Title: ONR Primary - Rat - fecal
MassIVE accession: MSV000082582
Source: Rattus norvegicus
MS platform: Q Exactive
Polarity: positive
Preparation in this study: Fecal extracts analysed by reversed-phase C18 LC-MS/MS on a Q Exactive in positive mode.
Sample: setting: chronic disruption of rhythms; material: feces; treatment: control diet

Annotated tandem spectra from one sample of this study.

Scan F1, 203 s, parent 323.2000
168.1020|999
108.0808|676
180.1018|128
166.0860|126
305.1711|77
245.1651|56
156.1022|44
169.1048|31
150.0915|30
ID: No annotation.

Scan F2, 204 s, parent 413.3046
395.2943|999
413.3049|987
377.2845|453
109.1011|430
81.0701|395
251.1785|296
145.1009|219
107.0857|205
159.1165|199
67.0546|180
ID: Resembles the [M+H-H2O]+ spectrum of Ecdysone (CC(C(O)CCC(C)(C)O)C1CCC2(O)C3=CC(=O)C4CC(O)C(O)CC4(C)C3CCC12C, m/z 447.3105); the precursor differs by -H2O2. That gives C27H41O3+. The link is tentative.
Annotated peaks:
m/z 413.3049 C27H41O3+ precursor
m/z 395.2943 C27H39O2+ (H2O lost)
m/z 377.2845 C27H37O+ (2 H2O lost)
m/z 159.1165 C12H15+
m/z 145.1009 C11H13+
m/z 109.1011 C8H13+
m/z 107.0857 C8H11+
m/z 81.0701 C6H9+
m/z 67.0546 C5H7+

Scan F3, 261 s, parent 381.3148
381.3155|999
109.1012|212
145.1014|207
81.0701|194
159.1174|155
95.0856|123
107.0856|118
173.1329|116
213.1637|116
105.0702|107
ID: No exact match. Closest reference: 22R-hydroxycholesterol (LMST01010086), CC(C)CCC(O)C(C)C1CCC2C3CC=C4CC(O)CCC4(C)C3CCC12C ([M+H-H2O]+ 385.3465), shifted by -4.0313 (-H4). Ion formula C27H41O+. The link is tentative.
Annotated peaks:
m/z 381.3155 C27H41O+ precursor
m/z 213.1637 C16H21+ (C11H20O lost)
m/z 173.1329 C13H17+
m/z 159.1174 C12H15+
m/z 145.1014 C11H13+
m/z 109.1012 C8H13+
m/z 107.0856 C8H11+
m/z 105.0702 C8H9+
m/z 95.0856 C7H11+
m/z 81.0701 C6H9+

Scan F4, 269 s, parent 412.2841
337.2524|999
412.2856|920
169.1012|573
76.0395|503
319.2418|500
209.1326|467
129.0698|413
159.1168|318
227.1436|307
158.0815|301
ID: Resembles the [M+H-2H2O]+ spectrum of glycodeoxycholic acid (CC(CCC(=O)NCC(=O)O)C1CCC2C3CCC4CC(O)CCC4(C)C3CC(O)C12C, m/z 414.3003); the precursor differs by -H2. Ion formula C26H38NO3+. The scaffold is a hypothesis.
Annotated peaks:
m/z 412.2856 C26H38NO3+ precursor
m/z 337.2524 C24H33O+ (C2H5NO2 lost)
m/z 319.2418 C24H31+ (C2H7NO3 lost)
m/z 227.1436 C16H19O+ (C10H19NO2 lost)
m/z 209.1326 C16H17+
m/z 169.1012 C13H13+
m/z 159.1168 C12H15+
m/z 158.0815 C7H12NO3+
m/z 129.0698 C10H9+
m/z 76.0395 C2H6NO2+

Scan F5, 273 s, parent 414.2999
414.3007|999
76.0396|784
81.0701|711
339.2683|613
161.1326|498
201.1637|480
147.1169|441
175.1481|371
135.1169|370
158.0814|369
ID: The ion is C26H40NO3+. Class: Steroids and steroid derivatives. Estimated probability 1.00.
Annotated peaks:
m/z 414.3007 C26H40NO3+ precursor
m/z 339.2683 C24H35O+ (C2H5NO2 lost)
m/z 201.1637 C15H21+
m/z 175.1481 C13H19+
m/z 161.1326 C12H17+
m/z 158.0814 C7H12NO3+
m/z 147.1169 C11H15+
m/z 135.1169 C10H15+
m/z 81.0701 C6H9+
m/z 76.0396 C2H6NO2+
